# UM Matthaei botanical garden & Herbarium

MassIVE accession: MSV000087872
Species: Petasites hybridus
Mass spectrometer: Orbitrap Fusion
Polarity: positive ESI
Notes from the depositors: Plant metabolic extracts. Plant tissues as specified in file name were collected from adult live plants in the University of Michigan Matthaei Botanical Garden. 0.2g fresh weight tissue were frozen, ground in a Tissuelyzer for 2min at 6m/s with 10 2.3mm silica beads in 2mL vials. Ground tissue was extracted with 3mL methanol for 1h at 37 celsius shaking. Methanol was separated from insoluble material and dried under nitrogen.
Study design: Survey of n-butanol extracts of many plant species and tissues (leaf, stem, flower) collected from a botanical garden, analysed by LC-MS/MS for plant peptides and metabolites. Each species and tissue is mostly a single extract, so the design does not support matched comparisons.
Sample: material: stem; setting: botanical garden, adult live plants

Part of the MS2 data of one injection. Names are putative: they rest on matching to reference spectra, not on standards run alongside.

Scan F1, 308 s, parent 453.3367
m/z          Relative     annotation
453.3367     0.80         C30H45O3+ precursor
435.3262     0.22         C30H43O2+ (H2O lost)
407.3311     0.62         C29H43O+ (CH2O2 lost)
389.3205     0.08         C29H41+ (CH2O2 + H2O lost)
247.1694     0.07         C16H23O2+
219.1744     0.06         C15H23O+
217.1593     0.07         C15H21O+
215.1796     0.15         C16H23+
213.1639     0.11         C16H21+
211.1482     0.07         C16H19+
205.1589     0.74         C14H21O+
203.1796     0.20         C15H23+
201.1639     1.00         C15H21+
199.1483     0.13         C15H19+
191.1795     0.08         C14H23+
189.1639     0.84         C14H21+
187.1483     0.32         C14H19+
177.1639     0.16         C13H21+
175.1483     0.17         C13H19+
173.1326     0.14         C13H17+
163.1483     0.07         C12H19+
161.1326     0.11         C12H17+
159.1169     0.14         C12H15+
149.1327     0.09         C11H17+
147.1169     0.17         C11H15+
145.1014     0.14         C11H13+
135.1170     0.11         C10H15+
133.1014     0.14         C10H13+
131.0857     0.08         C10H11+
123.1172     0.07         C9H15+
121.1015     0.11         C9H13+
119.0858     0.14         C9H11+
109.1016     0.09         C8H13+
107.0860     0.11         C8H11+
99.0809      0.07         C6H11O+
95.0860      0.13         C7H11+
Composition C30H45O3+; not identified further. Likely class: Prenol lipids. (p = 1.00)

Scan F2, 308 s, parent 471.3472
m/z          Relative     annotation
471.3475     0.06         C30H47O4+ precursor
453.3367     0.07         C30H45O3+ (H2O lost)
435.3265     0.04         C30H43O2+ (2 H2O lost)
425.3417     0.24         C29H45O2+ (CH2O2 lost)
407.3311     0.37         C29H43O+ (CH2O2 + H2O lost)
389.3199     0.05         C29H41+ (CH6O4 lost)
353.2845     0.07         C25H37O+
247.1695     0.04
231.1743     0.03
219.1746     0.15         C15H23O+
215.1796     0.04
207.1744     0.13         C14H23O+
205.1589     1.00         C14H21O+
203.1797     0.06         C15H23+
201.1639     0.91         C15H21+
191.1795     0.05         C14H23+
189.1639     0.15         C14H21+
187.1483     0.27         C14H19+
177.1639     0.13         C13H21+
175.1483     0.07         C13H19+
173.1327     0.03
163.1483     0.04         C12H19+
161.1326     0.05         C12H17+
159.1170     0.04         C12H15+
149.1326     0.04         C11H17+
147.1170     0.24         C11H15+
145.1012     0.04
135.1171     0.06         C10H15+
133.1014     0.06         C10H13+
131.0858     0.07         C10H11+
121.1016     0.04
119.0859     0.07         C9H11+
109.1016     0.03
107.0860     0.04
99.0810      0.03
95.0861      0.05         C7H11+
Composition C30H47O4+; not identified further. Likely class: Prenol lipids. (p = 1.00)

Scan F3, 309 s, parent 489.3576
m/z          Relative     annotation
471.3469     0.04
453.3369     0.30         C30H45O3+ (2 H2O lost)
425.3418     0.33         C29H45O2+ (CH2O2 + H2O lost)
407.3313     0.46         C29H43O+ (CH6O4 lost)
389.3205     0.06
353.2842     0.07
231.1746     0.04
219.1747     0.19         C15H23O+
217.1594     0.04
215.1797     0.06
213.1640     0.05         C16H21+
207.1746     0.17         C14H23O+
205.1590     0.75         C14H21O+
203.1798     0.06
201.1640     1.00         C15H21+
191.1796     0.07         C14H23+
189.1640     0.41         C14H21+
187.1484     0.32         C14H19+
179.1434     0.04
177.1640     0.08         C13H21+
175.1484     0.07         C13H19+
173.1330     0.04         C13H17+
163.1484     0.05
161.1327     0.06         C12H17+
159.1171     0.05         C12H15+
149.1328     0.04         C11H17+
147.1170     0.21         C11H15+
145.1013     0.05         C11H13+
135.1171     0.05         C10H15+
133.1014     0.07         C10H13+
131.0857     0.07         C10H11+
121.1014     0.03         C9H13+
119.0859     0.09         C9H11+
107.0860     0.04         C8H11+
99.0810      0.05
95.0861      0.04
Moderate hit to euscaphic acid, CC1CCC2(C(=O)O)CCC3(C)C(=CCC4C5(C)CC(O)C(O)C(C)(C)C5CCC43C)C2C1(C)O; C30H48O5 as [M+H]+. The formula is firmer than the structure. The isomer uncaric acid (CC1CCC2(C(=O)O)CCC3(C)C(=CCC4C5(C)CCC(O)C(C)(C)C5C(O)CC43C)C2C1(C)O) fits about as well. Compound class: Prenol lipids.

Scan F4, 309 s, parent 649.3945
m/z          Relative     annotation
649.3961     0.05         C36H57O10+ precursor
603.3899     0.20         C35H55O8+ (CH2O2 lost)
441.3369     0.31         C29H45O3+
423.3262     0.40         C29H43O2+
407.3315     0.02
405.3154     0.07         C29H41O+
369.2274     0.09         C20H33O6+
351.2176     0.02
237.1474     0.02
219.1382     0.53         C14H19O2+
217.1593     0.03
207.1746     0.71         C14H23O+
203.1433     0.04
201.1275     0.06         C14H17O+
191.1797     0.28         C14H23+
191.1433     0.02
189.1640     1.00         C14H21+
187.1484     0.03
175.1483     0.04
175.1120     0.02
173.1328     0.09         C13H17+
163.1482     0.03
149.1327     0.02
149.0599     0.04
147.1170     0.03
145.0497     0.02
143.0857     0.02
135.1171     0.05         C10H15+
133.1016     0.04         C10H13+
125.0600     0.02
121.1016     0.03
119.0859     0.06         C9H11+
105.0704     0.05         C8H9+
99.0810      0.03
95.0861      0.03
85.0290      0.03
Ion C36H57O10+, likely [M+H]+ of C36H56O10; structure open. (p = 0.94)

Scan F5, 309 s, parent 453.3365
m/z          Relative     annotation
453.3367     0.81         C30H45O3+ precursor
435.3263     0.24         C30H43O2+ (H2O lost)
407.3311     0.68         C29H43O+ (CH2O2 lost)
389.3207     0.08         C29H41+ (CH2O2 + H2O lost)
247.1694     0.07         C16H23O2+
227.1801     0.08         C17H23+
217.1586     0.09         C15H21O+
215.1795     0.16         C16H23+
213.1638     0.11         C16H21+
211.1479     0.07         C16H19+
205.1589     0.73         C14H21O+
203.1796     0.22         C15H23+
201.1639     1.00         C15H21+
199.1485     0.11         C15H19+
191.1796     0.08         C14H23+
189.1639     0.83         C14H21+
187.1484     0.36         C14H19+
185.1329     0.06         C14H17+
177.1639     0.17         C13H21+
175.1483     0.17         C13H19+
173.1324     0.14         C13H17+
163.1482     0.07         C12H19+
161.1327     0.12         C12H17+
159.1169     0.13         C12H15+
149.1326     0.07         C11H17+
147.1169     0.17         C11H15+
145.1014     0.14         C11H13+
135.1171     0.13         C10H15+
133.1014     0.12         C10H13+
131.0856     0.07         C10H11+
121.1015     0.09         C9H13+
119.0858     0.13         C9H11+
109.1016     0.07         C8H13+
107.0859     0.10         C8H11+
99.0811      0.07         C6H11O+
95.0861      0.12         C7H11+
Composition C30H45O3+; not identified further. Likely class: Prenol lipids. (p = 1.00)

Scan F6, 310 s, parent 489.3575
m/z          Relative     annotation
471.3465     0.06         C30H47O4+ (H2O lost)
453.3365     0.33         C30H45O3+ (2 H2O lost)
435.3254     0.05         C30H43O2+ (3 H2O lost)
425.3436     0.38         C29H45O2+ (CH2O2 + H2O lost)
407.3317     0.53         C29H43O+ (CH6O4 lost)
389.3235     0.09
353.2864     0.09
223.1689     0.05         C14H23O2+
219.1746     0.20         C15H23O+
215.1793     0.07         C16H23+
213.1640     0.04         C16H21+
207.1746     0.21         C14H23O+
205.1590     0.91         C14H21O+
203.1795     0.09         C15H23+
201.1641     1.00         C15H21+
199.1487     0.05         C15H19+
191.1802     0.09         C14H23+
189.1639     0.47         C14H21+
187.1484     0.32         C14H19+
179.1428     0.04         C12H19O+
177.1640     0.11         C13H21+
175.1483     0.05         C13H19+
173.1328     0.05         C13H17+
163.1484     0.05         C12H19+
161.1326     0.09         C12H17+
147.1169     0.25         C11H15+
145.1015     0.08         C11H13+
135.1173     0.06         C10H15+
133.1015     0.07         C10H13+
131.0857     0.10         C10H11+
121.1017     0.05         C9H13+
119.0861     0.08         C9H11+
109.1016     0.05         C8H13+
107.0857     0.05         C8H11+
99.0809      0.06         C6H11O+
95.0859      0.05         C7H11+
euscaphic acid, CC1CCC2(C(=O)O)CCC3(C)C(=CCC4C5(C)CC(O)C(O)C(C)(C)C5CCC43C)C2C1(C)O or a close isomer (C30H48O5, [M+H]+). Likely class: Prenol lipids. (p = 0.91).
Chance of each structure for C30H48O5 [M+H]+: 0.24 euscaphic acid, CC1CCC2(C(=O)O)CCC3(C)C(=CCC4C5(C)CC(O)C(O)C(C)(C)C5CCC43C)C2C1(C)O | 0.07 arjunic acid, CC1(C)CCC2(C(=O)O)CCC3(C)C(=CCC4C5(C)CC(O)C(O)C(C)(C)C5CCC43C)C2C1O | 0.04 CC(C(=O)O)C1(O)CCC2C3=CCC4C5(C)CC(O)C(O)C(C)(C)C5CCC4(C)C3(C)CCC21C | 0.04 CC1(C)CCC2(C(=O)O)CCC3(C)C(=CCC4C5(C)CC(O)C(O)C(C)(C)C5CCC43C)C2(O)C1 | 0.61 not listed

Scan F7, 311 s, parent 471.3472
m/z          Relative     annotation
471.3474     0.09         C30H47O4+ precursor
453.3350     0.10         C30H45O3+ (H2O lost)
425.3411     0.28         C29H45O2+ (CH2O2 lost)
407.3312     0.36         C29H43O+ (CH2O2 + H2O lost)
389.3189     0.05         C29H41+ (CH6O4 lost)
353.2877     0.06
258.3225     0.03
247.1697     0.04         C16H23O2+
241.1953     0.02
231.1744     0.03
219.1746     0.16         C15H23O+
217.1591     0.03
213.1637     0.04
207.1748     0.14         C14H23O+
205.1590     1.00         C14H21O+
203.1797     0.09         C15H23+
201.1640     0.83         C15H21+
191.1803     0.04         C14H23+
189.1639     0.16         C14H21+
187.1487     0.25         C14H19+
177.1636     0.13         C13H21+
175.1481     0.08         C13H19+
173.1330     0.08         C13H17+
163.1489     0.04
161.1325     0.06         C12H17+
159.1169     0.06         C12H15+
149.1325     0.07         C11H17+
147.1172     0.27         C11H15+
145.1015     0.05         C11H13+
135.1171     0.07         C10H15+
133.1013     0.05         C10H13+
131.0855     0.07         C10H11+
121.1016     0.05         C9H13+
119.0859     0.09         C9H11+
96.1110      0.03
95.0861      0.04
Composition C30H47O4+; not identified further. Likely class: Prenol lipids. (p = 1.00)

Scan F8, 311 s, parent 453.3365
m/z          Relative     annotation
453.3368     0.97         C30H45O3+ precursor
435.3265     0.21         C30H43O2+ (H2O lost)
407.3301     0.68         C29H43O+ (CH2O2 lost)
389.3200     0.11         C29H41+ (CH2O2 + H2O lost)
335.2747     0.11         C25H35+
247.1709     0.07
217.1585     0.06         C15H21O+
216.0753     0.11
215.1784     0.28
213.1629     0.14         C16H21+
205.1589     0.65         C14H21O+
203.1795     0.20         C15H23+
201.1640     1.00         C15H21+
199.1478     0.16         C15H19+
191.1793     0.09         C14H23+
189.1639     0.84         C14H21+
187.1477     0.30         C14H19+
185.1319     0.07         C14H17+
177.1637     0.16         C13H21+
175.1482     0.15         C13H19+
173.1320     0.17         C13H17+
163.1478     0.08         C12H19+
161.1324     0.14         C12H17+
159.1165     0.16         C12H15+
149.1325     0.08         C11H17+
147.1168     0.14         C11H15+
145.1010     0.18         C11H13+
135.1167     0.07         C10H15+
133.1012     0.18         C10H13+
131.0855     0.07         C10H11+
121.1013     0.10         C9H13+
119.0854     0.16         C9H11+
109.1013     0.10         C8H13+
107.0857     0.13         C8H11+
105.0701     0.08         C8H9+
95.0857      0.17         C7H11+
Composition C30H45O3+; not identified further. Likely class: Prenol lipids. (p = 1.00)

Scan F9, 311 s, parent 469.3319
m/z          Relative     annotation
469.3315     0.86         C30H45O4+ precursor
451.3191     0.36         C30H43O3+ (H2O lost)
446.1089     0.11
439.3216     0.12         C29H43O3+ (CH2O lost)
423.3259     0.78         C29H43O2+ (CH2O2 lost)
405.3150     0.74         C29H41O+ (CH2O2 + H2O lost)
351.2684     0.10         C25H35O+
334.3927     0.15
231.1743     0.10         C16H23O+
219.1749     0.18         C15H23O+
217.1585     0.23         C15H21O+
213.1648     0.13         C16H21+
205.1589     1.00         C14H21O+
203.1796     0.10         C15H23+
203.1431     0.19         C14H19O+
201.1638     0.49         C15H21+
199.1484     0.30         C15H19+
191.1430     0.10         C13H19O+
189.1636     0.27         C14H21+
187.1480     0.78         C14H19+
185.1327     0.19         C14H17+
177.1637     0.18         C13H21+
175.1482     0.21         C13H19+
173.1330     0.16         C13H17+
161.1326     0.16         C12H17+
159.1172     0.15         C12H15+
147.1166     0.22         C11H15+
145.1016     0.17         C11H13+
135.1170     0.12         C10H15+
133.1012     0.19         C10H13+
121.1014     0.12         C9H13+
119.0857     0.15         C9H11+
109.1019     0.14         C8H13+
107.0860     0.16         C8H11+
99.0810      0.10         C6H11O+
95.0860      0.18         C7H11+
Composition C30H45O4+; not identified further. Likely class: Prenol lipids. Possibly formed in the source. (p = 1.00)

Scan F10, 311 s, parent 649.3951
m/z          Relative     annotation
603.3934     0.21
589.1370     0.07
587.3862     0.06
549.2367     0.05
531.2218     0.55
469.3276     0.05
441.3372     0.36         C29H45O3+
423.3253     0.45         C29H43O2+
405.3183     0.11
385.1609     0.13
369.2285     0.10         C20H33O6+
369.1691     0.05
312.9932     0.06
219.1381     0.58         C14H19O2+
207.1745     0.83         C14H23O+
191.1796     0.37         C14H23+
189.1640     1.00         C14H21+
187.1491     0.08         C14H19+
175.1493     0.06         C13H19+
173.1328     0.11         C13H17+
147.1167     0.05         C11H15+
119.0857     0.08         C9H11+
99.0812      0.07         C6H11O+
57.0374      0.04
Ion C36H57O10+, likely [M+H]+ of C36H56O10; structure open. (p = 0.91)

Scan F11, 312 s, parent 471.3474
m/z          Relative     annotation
471.3472     0.45         C30H47O4+ precursor
453.3372     0.16         C30H45O3+ (H2O lost)
435.3253     0.07         C30H43O2+ (2 H2O lost)
425.3412     0.29         C29H45O2+ (CH2O2 lost)
407.3301     0.46         C29H43O+ (CH2O2 + H2O lost)
405.0539     0.08
296.0402     0.06
278.7812     0.07
278.0635     0.06
229.1585     0.17         C16H21O+
219.1746     0.16         C15H23O+
211.1488     0.14         C16H19+
207.1744     0.16         C14H23O+
205.1590     1.00         C14H21O+
201.1641     0.81         C15H21+
191.1800     0.11         C14H23+
189.1643     0.20         C14H21+
187.1481     0.31         C14H19+
177.1636     0.15         C13H21+
161.1334     0.09         C12H17+
159.1180     0.10
149.1330     0.09         C11H17+
147.1170     0.24         C11H15+
145.1017     0.08         C11H13+
135.1170     0.13         C10H15+
119.0860     0.09         C9H11+
Composition C30H47O4+; not identified further. Likely class: Prenol lipids. (p = 1.00)

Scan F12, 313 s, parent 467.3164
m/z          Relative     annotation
467.3165     1.00         C30H43O4+ precursor
449.3047     0.25         C30H41O3+ (H2O lost)
423.3279     0.10         C29H43O2+ (CO2 lost)
421.3090     0.46         C29H41O2+ (CH2O2 lost)
403.3011     0.32         C29H39O+ (CH2O2 + H2O lost)
331.1840     0.11
249.1488     0.30         C15H21O3+
247.1331     0.22         C15H19O3+
245.1545     0.11         C16H21O2+
231.1746     0.13         C16H23O+
231.1375     0.32         C15H19O2+
219.1745     0.20         C15H23O+
217.1592     0.25         C15H21O+
213.1636     0.14         C16H21+
205.1587     0.34         C14H21O+
203.1432     0.14         C14H19O+
201.1642     0.26         C15H21+
199.1490     0.35         C15H19+
189.1645     0.21         C14H21+
187.1486     0.30         C14H19+
185.1329     0.37         C14H17+
175.1479     0.17         C13H19+
173.1330     0.28         C13H17+
161.1327     0.20         C12H17+
159.1170     0.16         C12H15+
151.1120     0.10         C10H15O+
147.1171     0.17         C11H15+
145.1016     0.14         C11H13+
133.1017     0.17         C10H13+
121.1015     0.15         C9H13+
119.0859     0.17         C9H11+
109.1016     0.16         C8H13+
107.0860     0.21         C8H11+
105.0705     0.14         C8H9+
95.0862      0.20         C7H11+
85.0291      0.14         C4H5O2+
Composition C30H43O4+; not identified further. (p = 0.99)

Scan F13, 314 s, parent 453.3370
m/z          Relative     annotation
453.3365     1.00         C30H45O3+ precursor
435.3259     0.12         C30H43O2+ (H2O lost)
407.3313     0.98         C29H43O+ (CH2O2 lost)
389.3205     0.10         C29H41+ (CH2O2 + H2O lost)
335.2731     0.21         C25H35+
271.2043     0.08
269.1906     0.07         C19H25O+
267.2106     0.09         C20H27+
243.2101     0.08         C18H27+
229.1953     0.11         C17H25+
227.1796     0.08         C17H23+
215.1794     0.23         C16H23+
213.1636     0.07         C16H21+
203.1798     0.20         C15H23+
201.1641     0.43         C15H21+
199.1487     0.10         C15H19+
189.1639     0.22         C14H21+
187.1483     0.23         C14H19+
175.1484     0.12         C13H19+
173.1325     0.11         C13H17+
163.1485     0.07         C12H19+
161.1325     0.15         C12H17+
159.1171     0.09         C12H15+
149.1328     0.11         C11H17+
147.1168     0.17         C11H15+
145.1015     0.08         C11H13+
137.1324     0.08         C10H17+
135.1170     0.11         C10H15+
133.1018     0.07         C10H13+
123.1172     0.08         C9H15+
121.1014     0.08         C9H13+
119.0857     0.12         C9H11+
109.1017     0.09         C8H13+
107.0859     0.14         C8H11+
99.0810      0.13         C6H11O+
95.0861      0.14         C7H11+
Composition C30H45O3+; not identified further. Likely class: Prenol lipids. (p = 1.00)

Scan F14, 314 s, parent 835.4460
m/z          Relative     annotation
835.4459     1.00         C42H68NaO15+ precursor
673.3923     0.58         C36H58NaO10+
611.3914     0.58         C35H56NaO7+
334.1265     0.02
277.7809     0.02
192.7710     0.02
100.0718     0.02
Composition C42H68NaO15+; not identified further. (p = 0.95).
Chance of each structure for C42H68O15 [M+Na]+: 0.10 CC1(C)CCC2(C(=O)OC3OC(CO)C(O)C(O)C3O)CCC3(C)C(=CCC4C5(C)CCC(OC6OC(CO)C(O)C(O)C6O)C(C)(CO)C5CCC43C)C2C1O | 0.04 CC1CCC2(C(=O)OC3OC(CO)C(O)C(O)C3O)CCC3(C)C(=CCC4C5(C)CCC(OC6OC(CO)C(O)C(O)C6O)C(C)(CO)C5CCC43C)C2C1(C)O | 0.86 not listed

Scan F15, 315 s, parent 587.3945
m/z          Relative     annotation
587.3974     0.18         C35H55O7+ precursor
425.3421     0.37         C29H45O2+
407.3311     1.00         C29H43O+
389.3207     0.15         C29H41+
353.2843     0.20         C25H37O+
335.2734     0.34         C25H35+
285.2213     0.18         C20H29O+
271.2055     0.22         C19H27O+
267.2108     0.42         C20H27+
253.1953     0.18         C19H25+
227.1792     0.13         C17H23+
215.1798     0.15         C16H23+
213.1641     0.17         C16H21+
211.1481     0.14         C16H19+
201.1637     0.28         C15H21+
199.1484     0.32         C15H19+
191.1797     0.15         C14H23+
189.1639     0.29         C14H21+
187.1482     0.24         C14H19+
185.1326     0.15         C14H17+
177.1640     0.13         C13H21+
175.1483     0.23         C13H19+
173.1327     0.31         C13H17+
161.1326     0.26         C12H17+
159.1169     0.25         C12H15+
157.1013     0.16         C12H13+
147.1169     0.52         C11H15+
145.0498     0.14         C6H9O4+
135.1170     0.23         C10H15+
133.1015     0.17         C10H13+
119.0859     0.28         C9H11+
109.1017     0.18         C8H13+
107.0861     0.33         C8H11+
99.0809      0.28         C6H11O+
95.0861      0.19         C7H11+
85.0290      0.26         C4H5O2+
Composition C35H55O7+; not identified further. (p = 1.00)

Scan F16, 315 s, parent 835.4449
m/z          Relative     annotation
835.4449     1.00         C42H68NaO15+ precursor
747.5385     0.02
673.3918     0.53         C36H58NaO10+
611.3928     0.53
442.1770     0.01
442.0248     0.01
307.3374     0.01
185.0426     0.01
108.9785     0.01
Ion C42H68NaO15+, likely [M+Na]+ of C42H68O15; structure open. Likely class: Prenol lipids. (p = 0.94).
Chance of each structure for C42H68O15 [M+Na]+: 0.32 CC1(C)CCC2(C(=O)OC3OC(CO)C(O)C(O)C3O)C(O)CC3(C)C(=CCC4C5(C)CCC(OC6OC(CO)C(O)C(O)C6O)C(C)(CO)C5CCC43C)C2C1 | 0.68 not listed

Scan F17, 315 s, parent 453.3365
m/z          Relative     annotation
453.3368     1.00         C30H45O3+ precursor
435.3269     0.12         C30H43O2+ (H2O lost)
407.3312     0.95         C29H43O+ (CH2O2 lost)
389.3203     0.09         C29H41+ (CH2O2 + H2O lost)
335.2734     0.16         C25H35+
271.2057     0.06         C19H27O+
269.1906     0.06         C19H25O+
267.2097     0.06         C20H27+
243.2109     0.11         C18H27+
229.1954     0.09         C17H25+
227.1798     0.07         C17H23+
215.1798     0.20         C16H23+
213.1638     0.07         C16H21+
203.1798     0.16         C15H23+
201.1640     0.46         C15H21+
199.1483     0.08         C15H19+
189.1641     0.19         C14H21+
187.1485     0.21         C14H19+
185.1325     0.06         C14H17+
175.1483     0.10         C13H19+
173.1328     0.11         C13H17+
163.1482     0.07         C12H19+
161.1327     0.14         C12H17+
159.1172     0.09         C12H15+
149.1328     0.09         C11H17+
147.1171     0.13         C11H15+
137.1330     0.06         C10H17+
135.1170     0.10         C10H15+
133.1016     0.07         C10H13+
123.1171     0.07         C9H15+
121.1017     0.07         C9H13+
119.0858     0.08         C9H11+
109.1017     0.08         C8H13+
107.0861     0.13         C8H11+
99.0809      0.13         C6H11O+
95.0861      0.12         C7H11+
Composition C30H45O3+; not identified further. Likely class: Prenol lipids. (p = 1.00)

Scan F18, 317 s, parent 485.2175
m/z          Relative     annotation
383.1493     1.00         C22H23O6+
373.8314     0.01
368.1258     0.15         C21H20O6+•
353.1022     0.03
352.1313     0.02
351.1225     0.15         C21H19O5+
351.0817     0.02
340.1307     0.02
337.1078     0.02
336.0986     0.04
323.1275     0.08         C20H19O4+
319.0972     0.06
308.1035     0.02
307.0968     0.02
291.1021     0.06         C19H15O3+
290.0939     0.01
276.0779     0.01
263.1071     0.04         C18H15O2+
245.0958     0.02
242.2189     0.01
238.9412     0.01
231.1012     0.02
229.0863     0.07         C14H13O3+
201.0918     0.01
167.0705     0.03
85.0653      0.02
57.0708      0.02
Composition C27H33O8+; not identified further. (p = 0.94)
